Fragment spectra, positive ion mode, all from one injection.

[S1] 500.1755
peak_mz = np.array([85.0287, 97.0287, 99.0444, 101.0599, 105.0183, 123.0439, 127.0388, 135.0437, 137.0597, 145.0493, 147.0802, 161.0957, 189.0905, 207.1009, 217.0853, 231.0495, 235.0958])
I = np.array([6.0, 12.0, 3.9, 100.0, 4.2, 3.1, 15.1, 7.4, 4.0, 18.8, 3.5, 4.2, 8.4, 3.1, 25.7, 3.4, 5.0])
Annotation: C22H30NO12+; most likely C22H26O12 as [M+NH4]+. No structure assigned. Estimated probability 0.97. It comes off at 5.7 min.
Assigned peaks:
85.0287 C4H5O2+
97.0287 C5H5O2+
101.0599 C5H9O2+
105.0183 C3H5O4+
127.0388 C6H7O3+
135.0437 C8H7O2+
137.0597 C8H9O2+
145.0493 C6H9O4+
161.0957 C11H13O+
189.0905 C12H13O2+
217.0853 C13H13O3+
235.0958 C13H15O4+

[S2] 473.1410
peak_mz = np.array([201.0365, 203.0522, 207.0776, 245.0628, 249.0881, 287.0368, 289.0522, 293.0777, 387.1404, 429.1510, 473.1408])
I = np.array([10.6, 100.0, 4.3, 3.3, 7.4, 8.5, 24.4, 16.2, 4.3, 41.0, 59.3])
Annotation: C22H26NaO10+; most likely C22H26O10 as [M+Na]+. No structure assigned. Estimated probability 0.98. It comes off at 5.7 min.
Assigned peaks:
201.0365 C6H10NaO6+
203.0522 C6H12NaO6+
207.0776 C13H12NaO+
249.0881 C15H14NaO2+
287.0368 C9H12NaO9+ (loss of C13H14O)
289.0522 C9H14NaO9+ (loss of C13H12O)
293.0777 C16H14NaO4+ (loss of C6H12O6)
387.1404 C19H24NaO7+ (loss of C3H2O3)
429.1510 C21H26NaO8+ (loss of CO2)
473.1408 precursor
Possible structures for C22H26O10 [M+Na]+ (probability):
CC#CC#CC#CC=CCCC(COC(=O)CC(=O)O)OC1OC(CO)C(O)C(O)C1O, p=18%
something else, p=82%

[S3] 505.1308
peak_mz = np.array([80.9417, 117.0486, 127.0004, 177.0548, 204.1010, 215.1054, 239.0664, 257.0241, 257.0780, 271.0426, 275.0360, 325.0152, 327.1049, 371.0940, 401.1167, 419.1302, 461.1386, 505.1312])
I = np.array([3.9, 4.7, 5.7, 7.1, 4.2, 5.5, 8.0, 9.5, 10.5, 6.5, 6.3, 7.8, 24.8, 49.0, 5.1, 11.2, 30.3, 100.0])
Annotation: C22H26NaO12+; most likely C22H26O12 as [M+Na]+. No structure assigned. Estimated probability 0.95. It comes off at 5.7 min.
Assigned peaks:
127.0004 C3H4NaO4+
177.0548 C10H9O3+
215.1054 C12H16NaO2+
257.0780 C13H14NaO4+
271.0426 C9H12NaO8+
325.0152 C11H10NaO10+ (loss of C11H16O2)
327.1049 C13H20NaO8+ (loss of C9H6O4)
371.0940 C14H20NaO10+ (loss of C8H6O2)
419.1302 C19H24NaO9+ (loss of C3H2O3)
505.1312 precursor

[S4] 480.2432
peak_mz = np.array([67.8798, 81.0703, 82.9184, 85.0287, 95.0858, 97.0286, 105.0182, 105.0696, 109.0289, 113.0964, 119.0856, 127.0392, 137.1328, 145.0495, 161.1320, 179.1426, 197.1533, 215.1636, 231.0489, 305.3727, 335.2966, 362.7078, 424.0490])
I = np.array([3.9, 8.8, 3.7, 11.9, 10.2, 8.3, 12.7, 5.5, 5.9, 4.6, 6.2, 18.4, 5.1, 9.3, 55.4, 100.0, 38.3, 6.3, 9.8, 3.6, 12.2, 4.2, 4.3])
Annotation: C21H38NO11+; most likely C21H34O11 as [M+NH4]+. No structure assigned. Estimated probability 0.97. It comes off at 5.7 min.
Assigned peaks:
81.0703 C6H9+
85.0287 C4H5O2+
95.0858 C7H11+
97.0286 C5H5O2+
105.0182 C3H5O4+
105.0696 C8H9+
109.0289 C6H5O2+
113.0964 C7H13O+
119.0856 C9H11+
127.0392 C6H7O3+
137.1328 C10H17+
145.0495 C6H9O4+
161.1320 C12H17+
179.1426 C12H19O+
197.1533 C12H21O2+
215.1636 C12H23O3+

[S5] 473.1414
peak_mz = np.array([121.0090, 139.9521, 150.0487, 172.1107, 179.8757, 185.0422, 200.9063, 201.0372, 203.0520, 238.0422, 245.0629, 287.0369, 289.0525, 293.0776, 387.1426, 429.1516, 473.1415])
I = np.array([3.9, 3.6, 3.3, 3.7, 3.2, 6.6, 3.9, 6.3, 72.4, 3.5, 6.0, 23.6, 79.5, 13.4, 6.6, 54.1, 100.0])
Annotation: C22H26NaO10+; most likely C22H26O10 as [M+Na]+. No structure assigned. Estimated probability 0.95. It comes off at 5.7 min.
Assigned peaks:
185.0422 C6H10NaO5+
201.0372 C6H10NaO6+
203.0520 C6H12NaO6+
245.0629 C8H14NaO7+
287.0369 C9H12NaO9+ (loss of C13H14O)
289.0525 C9H14NaO9+ (loss of C13H12O)
293.0776 C16H14NaO4+ (loss of C6H12O6)
387.1426 C19H24NaO7+ (loss of C3H2O3)
429.1516 C21H26NaO8+ (loss of CO2)
473.1415 precursor
Possible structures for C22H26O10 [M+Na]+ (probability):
CC#CC#CC#CC=CCCC(COC(=O)CC(=O)O)OC1OC(CO)C(O)C(O)C1O, p=18%
something else, p=82%

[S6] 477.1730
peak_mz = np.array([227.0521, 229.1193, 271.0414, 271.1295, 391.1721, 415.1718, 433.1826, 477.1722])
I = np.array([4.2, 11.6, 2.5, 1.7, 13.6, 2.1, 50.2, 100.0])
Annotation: C22H30NaO10+; most likely C22H30O10 as [M+Na]+. No structure assigned. Estimated probability 0.96. It comes off at 5.7 min.
Assigned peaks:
227.0521 C8H12NaO6+
229.1193 C13H18NaO2+
271.0414 C9H12NaO8+
391.1721 C19H28NaO7+ (loss of C3H2O3)
415.1718 C21H28NaO7+ (loss of CH2O3)
433.1826 C21H30NaO8+ (loss of CO2)
477.1722 precursor

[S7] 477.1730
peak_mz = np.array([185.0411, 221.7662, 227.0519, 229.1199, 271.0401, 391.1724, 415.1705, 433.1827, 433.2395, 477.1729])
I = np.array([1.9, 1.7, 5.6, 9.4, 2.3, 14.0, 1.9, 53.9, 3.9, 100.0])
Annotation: C22H30NaO10+; most likely C22H30O10 as [M+Na]+. No structure assigned. Estimated probability 0.96. It comes off at 5.7 min.
Assigned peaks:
227.0519 C8H12NaO6+
229.1199 C13H18NaO2+
391.1724 C19H28NaO7+ (loss of C3H2O3)
433.1827 C21H30NaO8+ (loss of CO2)
477.1729 precursor

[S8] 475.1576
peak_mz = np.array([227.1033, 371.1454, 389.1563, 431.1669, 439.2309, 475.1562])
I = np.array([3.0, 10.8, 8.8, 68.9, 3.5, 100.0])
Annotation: C22H28NaO10+; most likely C22H28O10 as [M+Na]+. No structure assigned. Estimated probability 0.96. It comes off at 5.8 min.
Assigned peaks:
227.1033 C13H16NaO2+
371.1454 C19H24NaO6+ (loss of C3H4O4)
389.1563 C19H26NaO7+ (loss of C3H2O3)
431.1669 C21H28NaO8+ (loss of CO2)
475.1562 precursor

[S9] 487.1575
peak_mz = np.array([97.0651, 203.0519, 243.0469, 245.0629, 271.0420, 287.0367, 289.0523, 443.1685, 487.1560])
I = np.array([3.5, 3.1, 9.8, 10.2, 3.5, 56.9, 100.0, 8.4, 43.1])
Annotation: C23H28NaO10+; most likely C23H28O10 as [M+Na]+. No structure assigned. Class: Fatty Acyls. Estimated probability 0.98. It comes off at 5.8 min.
Assigned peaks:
243.0469 C8H12NaO7+
245.0629 C8H14NaO7+
287.0367 C9H12NaO9+
289.0523 C9H14NaO9+ (loss of C14H14O)
443.1685 C22H28NaO8+ (loss of CO2)
487.1560 precursor

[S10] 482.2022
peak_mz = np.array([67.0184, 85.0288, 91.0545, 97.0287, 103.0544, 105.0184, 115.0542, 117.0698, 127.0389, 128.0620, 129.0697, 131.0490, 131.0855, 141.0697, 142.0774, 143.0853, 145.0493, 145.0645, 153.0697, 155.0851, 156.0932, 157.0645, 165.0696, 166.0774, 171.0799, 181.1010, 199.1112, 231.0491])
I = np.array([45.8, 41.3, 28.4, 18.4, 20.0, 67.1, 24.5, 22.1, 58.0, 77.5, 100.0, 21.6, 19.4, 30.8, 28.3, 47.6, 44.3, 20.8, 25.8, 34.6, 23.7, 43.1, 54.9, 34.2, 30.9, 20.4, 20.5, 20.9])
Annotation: C23H32NO10+; most likely C23H28O10 as [M+NH4]+. No structure assigned. Class: Fatty Acyls. Estimated probability 0.99. It comes off at 5.8 min.
Assigned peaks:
67.0184 C4H3O+
85.0288 C4H5O2+
91.0545 C7H7+
97.0287 C5H5O2+
103.0544 C8H7+
105.0184 C3H5O4+
115.0542 C9H7+
117.0698 C9H9+
127.0389 C6H7O3+
128.0620 C10H8+•
129.0697 C10H9+
131.0490 C9H7O+
131.0855 C10H11+
141.0697 C11H9+
142.0774 C11H10+•
143.0853 C11H11+
145.0493 C6H9O4+
145.0645 C10H9O+
153.0697 C12H9+
155.0851 C12H11+
156.0932 C12H12+•
157.0645 C11H9O+
165.0696 C13H9+
166.0774 C13H10+•
171.0799 C12H11O+
181.1010 C14H13+
199.1112 C14H15O+
231.0491 C9H11O7+

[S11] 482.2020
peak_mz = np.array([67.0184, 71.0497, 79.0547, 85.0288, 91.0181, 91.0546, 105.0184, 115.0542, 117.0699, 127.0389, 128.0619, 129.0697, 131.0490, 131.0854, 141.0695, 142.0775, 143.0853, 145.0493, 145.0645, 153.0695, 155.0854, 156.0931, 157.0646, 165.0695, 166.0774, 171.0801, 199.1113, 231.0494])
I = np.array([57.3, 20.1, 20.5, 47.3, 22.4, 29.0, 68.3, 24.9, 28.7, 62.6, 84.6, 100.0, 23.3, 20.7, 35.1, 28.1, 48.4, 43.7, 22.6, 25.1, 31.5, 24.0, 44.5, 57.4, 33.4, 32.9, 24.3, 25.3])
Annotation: C23H32NO10+; most likely C23H28O10 as [M+NH4]+. No structure assigned. Class: Fatty Acyls. Estimated probability 0.99. It comes off at 5.8 min.
Assigned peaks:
67.0184 C4H3O+
71.0497 C4H7O+
79.0547 C6H7+
85.0288 C4H5O2+
91.0546 C7H7+
105.0184 C3H5O4+
115.0542 C9H7+
117.0699 C9H9+
127.0389 C6H7O3+
128.0619 C10H8+•
129.0697 C10H9+
131.0490 C9H7O+
131.0854 C10H11+
141.0695 C11H9+
142.0775 C11H10+•
143.0853 C11H11+
145.0493 C6H9O4+
145.0645 C10H9O+
153.0695 C12H9+
155.0854 C12H11+
156.0931 C12H12+•
157.0646 C11H9O+
165.0695 C13H9+
166.0774 C13H10+•
171.0801 C12H11O+
199.1113 C14H15O+
231.0494 C9H11O7+

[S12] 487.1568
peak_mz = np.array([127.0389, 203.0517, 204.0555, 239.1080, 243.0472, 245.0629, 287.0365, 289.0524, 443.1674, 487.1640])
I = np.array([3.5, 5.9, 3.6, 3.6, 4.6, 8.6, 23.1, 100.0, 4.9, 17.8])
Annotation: C23H28NaO10+; most likely C23H28O10 as [M+Na]+. No structure assigned. Class: Fatty Acyls. Estimated probability 0.96. It comes off at 5.8 min.
Assigned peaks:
243.0472 C8H12NaO7+
245.0629 C8H14NaO7+
287.0365 C9H12NaO9+
289.0524 C9H14NaO9+ (loss of C14H14O)
443.1674 C22H28NaO8+ (loss of CO2)

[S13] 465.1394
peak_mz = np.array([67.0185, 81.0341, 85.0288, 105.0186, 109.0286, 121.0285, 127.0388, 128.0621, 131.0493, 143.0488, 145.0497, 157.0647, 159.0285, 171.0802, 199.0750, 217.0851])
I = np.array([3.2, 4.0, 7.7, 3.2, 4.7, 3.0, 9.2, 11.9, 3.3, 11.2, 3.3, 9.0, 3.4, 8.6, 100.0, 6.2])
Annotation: The ion is C22H25O11+. Estimated probability 1.00. It comes off at 5.8 min.
Assigned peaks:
85.0288 C4H5O2+
109.0286 C6H5O2+
127.0388 C6H7O3+
128.0621 C10H8+•
143.0488 C10H7O+
157.0647 C11H9O+
171.0802 C12H11O+
199.0750 C13H11O2+
217.0851 C13H13O3+

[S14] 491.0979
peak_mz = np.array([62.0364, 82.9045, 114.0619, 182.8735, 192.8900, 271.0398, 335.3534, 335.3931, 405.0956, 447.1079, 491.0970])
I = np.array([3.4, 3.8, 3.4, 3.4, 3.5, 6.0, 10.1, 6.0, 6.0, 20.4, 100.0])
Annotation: Unknown. It comes off at 5.8 min.

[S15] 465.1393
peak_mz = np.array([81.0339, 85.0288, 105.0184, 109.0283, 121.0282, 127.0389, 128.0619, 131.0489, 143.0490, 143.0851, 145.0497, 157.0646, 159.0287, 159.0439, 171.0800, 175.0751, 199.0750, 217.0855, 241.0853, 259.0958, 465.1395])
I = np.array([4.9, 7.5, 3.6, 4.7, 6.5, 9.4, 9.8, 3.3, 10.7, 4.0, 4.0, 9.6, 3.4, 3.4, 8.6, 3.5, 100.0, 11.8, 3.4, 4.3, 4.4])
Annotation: The ion is C22H25O11+. Estimated probability 1.00. It comes off at 5.8 min.
Assigned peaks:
81.0339 C5H5O+
85.0288 C4H5O2+
109.0283 C6H5O2+
121.0282 C7H5O2+
127.0389 C6H7O3+
143.0490 C10H7O+
157.0646 C11H9O+
171.0800 C12H11O+
199.0750 C13H11O2+
217.0855 C13H13O3+
259.0958 C15H15O4+
465.1395 precursor

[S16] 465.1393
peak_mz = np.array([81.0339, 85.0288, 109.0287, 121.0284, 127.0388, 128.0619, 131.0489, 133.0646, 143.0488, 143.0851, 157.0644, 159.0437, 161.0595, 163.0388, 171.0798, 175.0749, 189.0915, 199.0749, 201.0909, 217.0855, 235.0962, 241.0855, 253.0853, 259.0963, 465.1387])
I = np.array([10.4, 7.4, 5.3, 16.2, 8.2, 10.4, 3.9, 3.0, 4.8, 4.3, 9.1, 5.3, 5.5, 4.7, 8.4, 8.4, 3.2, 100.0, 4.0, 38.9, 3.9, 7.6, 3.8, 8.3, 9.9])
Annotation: The ion is C22H25O11+. Estimated probability 1.00. It comes off at 5.8 min.
Assigned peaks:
81.0339 C5H5O+
85.0288 C4H5O2+
109.0287 C6H5O2+
121.0284 C7H5O2+
127.0388 C6H7O3+
128.0619 C10H8+•
143.0488 C10H7O+
143.0851 C11H11+
157.0644 C11H9O+
159.0437 C10H7O2+
161.0595 C10H9O2+
163.0388 C9H7O3+
171.0798 C12H11O+
175.0749 C11H11O2+
199.0749 C13H11O2+
201.0909 C13H13O2+
217.0855 C13H13O3+
241.0855 C15H13O3+
259.0963 C15H15O4+
465.1387 precursor

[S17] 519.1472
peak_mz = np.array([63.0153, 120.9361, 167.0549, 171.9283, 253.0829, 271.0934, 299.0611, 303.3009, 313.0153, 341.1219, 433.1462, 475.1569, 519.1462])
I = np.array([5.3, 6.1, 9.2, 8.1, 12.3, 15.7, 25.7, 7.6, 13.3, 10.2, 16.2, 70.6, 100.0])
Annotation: C23H28NaO12+; most likely C23H28O12 as [M+Na]+. No structure assigned. Estimated probability 0.93. It comes off at 5.8 min.
Assigned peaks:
167.0549 C5H11O6+
253.0829 C14H14NaO3+
271.0934 C14H16NaO4+
299.0611 C9H15O11+
433.1462 C20H26NaO9+ (loss of C3H2O3)
475.1569 C22H28NaO10+ (loss of CO2)
519.1462 precursor

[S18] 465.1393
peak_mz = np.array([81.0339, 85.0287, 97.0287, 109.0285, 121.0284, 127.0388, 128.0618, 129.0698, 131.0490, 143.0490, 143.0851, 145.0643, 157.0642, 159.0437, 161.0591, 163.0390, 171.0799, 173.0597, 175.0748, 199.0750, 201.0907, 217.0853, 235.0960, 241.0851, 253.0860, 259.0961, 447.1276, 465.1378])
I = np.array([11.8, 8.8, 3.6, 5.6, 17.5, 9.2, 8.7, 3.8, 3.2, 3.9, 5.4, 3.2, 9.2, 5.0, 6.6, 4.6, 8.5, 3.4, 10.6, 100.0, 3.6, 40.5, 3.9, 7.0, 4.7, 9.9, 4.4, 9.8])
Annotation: The ion is C22H25O11+. Estimated probability 1.00. It comes off at 5.9 min.
Assigned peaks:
81.0339 C5H5O+
85.0287 C4H5O2+
109.0285 C6H5O2+
121.0284 C7H5O2+
127.0388 C6H7O3+
143.0851 C11H11+
157.0642 C11H9O+
159.0437 C10H7O2+
161.0591 C10H9O2+
163.0390 C9H7O3+
171.0799 C12H11O+
175.0748 C11H11O2+
199.0750 C13H11O2+
217.0853 C13H13O3+
241.0851 C15H13O3+
253.0860 C16H13O3+
259.0961 C15H15O4+
447.1276 C22H23O10+ (loss of H2O)
465.1378 precursor

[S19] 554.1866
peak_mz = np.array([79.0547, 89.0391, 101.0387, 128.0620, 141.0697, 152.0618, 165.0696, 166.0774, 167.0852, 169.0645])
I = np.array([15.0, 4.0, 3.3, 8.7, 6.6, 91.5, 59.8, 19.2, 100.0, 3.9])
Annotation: C25H32NO13+; most likely C25H28O13 as [M+NH4]+. No structure assigned. This ion alone may not settle the call. Estimated probability 0.88. It comes off at 5.9 min.
Assigned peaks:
79.0547 C6H7+
89.0391 C7H5+
141.0697 C11H9+
152.0618 C12H8+•
165.0696 C13H9+
166.0774 C13H10+•
167.0852 C13H11+

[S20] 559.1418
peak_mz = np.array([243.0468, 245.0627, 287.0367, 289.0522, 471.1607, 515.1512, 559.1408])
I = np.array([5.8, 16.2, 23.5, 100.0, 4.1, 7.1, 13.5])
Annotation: C25H28NaO13+; most likely C25H28O13 as [M+Na]+. No structure assigned. Estimated probability 0.94. It comes off at 5.9 min.
Assigned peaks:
243.0468 C8H12NaO7+
245.0627 C8H14NaO7+
287.0367 C9H12NaO9+
289.0522 C9H14NaO9+
471.1607 C23H28NaO9+ (loss of C2O4)
515.1512 C24H28NaO11+ (loss of CO2)
559.1408 precursor

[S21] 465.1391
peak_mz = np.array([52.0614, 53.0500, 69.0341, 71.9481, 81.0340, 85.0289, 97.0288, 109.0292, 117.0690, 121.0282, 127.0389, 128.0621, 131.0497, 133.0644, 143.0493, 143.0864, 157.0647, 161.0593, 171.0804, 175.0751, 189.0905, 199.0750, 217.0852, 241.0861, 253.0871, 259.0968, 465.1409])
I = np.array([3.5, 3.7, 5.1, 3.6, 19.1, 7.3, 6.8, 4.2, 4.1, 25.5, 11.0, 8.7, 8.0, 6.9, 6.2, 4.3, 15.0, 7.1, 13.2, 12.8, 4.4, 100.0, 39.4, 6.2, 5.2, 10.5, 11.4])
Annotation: The ion is C22H25O11+. Estimated probability 1.00. It comes off at 5.9 min.
Assigned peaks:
69.0341 C4H5O+
81.0340 C5H5O+
85.0289 C4H5O2+
97.0288 C5H5O2+
109.0292 C6H5O2+
117.0690 C9H9+
121.0282 C7H5O2+
127.0389 C6H7O3+
131.0497 C9H7O+
133.0644 C9H9O+
143.0493 C10H7O+
143.0864 C11H11+
157.0647 C11H9O+
161.0593 C10H9O2+
171.0804 C12H11O+
175.0751 C11H11O2+
189.0905 C12H13O2+
199.0750 C13H11O2+
217.0852 C13H13O3+
241.0861 C15H13O3+
253.0871 C16H13O3+
259.0968 C15H15O4+
465.1409 precursor

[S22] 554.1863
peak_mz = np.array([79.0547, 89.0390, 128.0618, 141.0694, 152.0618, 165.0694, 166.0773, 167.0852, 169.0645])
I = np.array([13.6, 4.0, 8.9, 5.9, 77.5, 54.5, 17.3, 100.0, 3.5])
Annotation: C25H32NO13+; most likely C25H28O13 as [M+NH4]+. No structure assigned. This ion alone may not settle the call. Estimated probability 0.88. It comes off at 5.9 min.
Assigned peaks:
79.0547 C6H7+
89.0390 C7H5+
141.0694 C11H9+
152.0618 C12H8+•
165.0694 C13H9+
166.0773 C13H10+•
167.0852 C13H11+

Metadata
Species: Chamaemelum nobile
Instrument: Orbitrap Fusion
Study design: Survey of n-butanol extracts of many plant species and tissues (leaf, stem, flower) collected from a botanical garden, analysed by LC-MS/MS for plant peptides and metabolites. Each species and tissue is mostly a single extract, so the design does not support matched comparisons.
Sample: material: leaf; setting: botanical garden, adult live plants
Dataset: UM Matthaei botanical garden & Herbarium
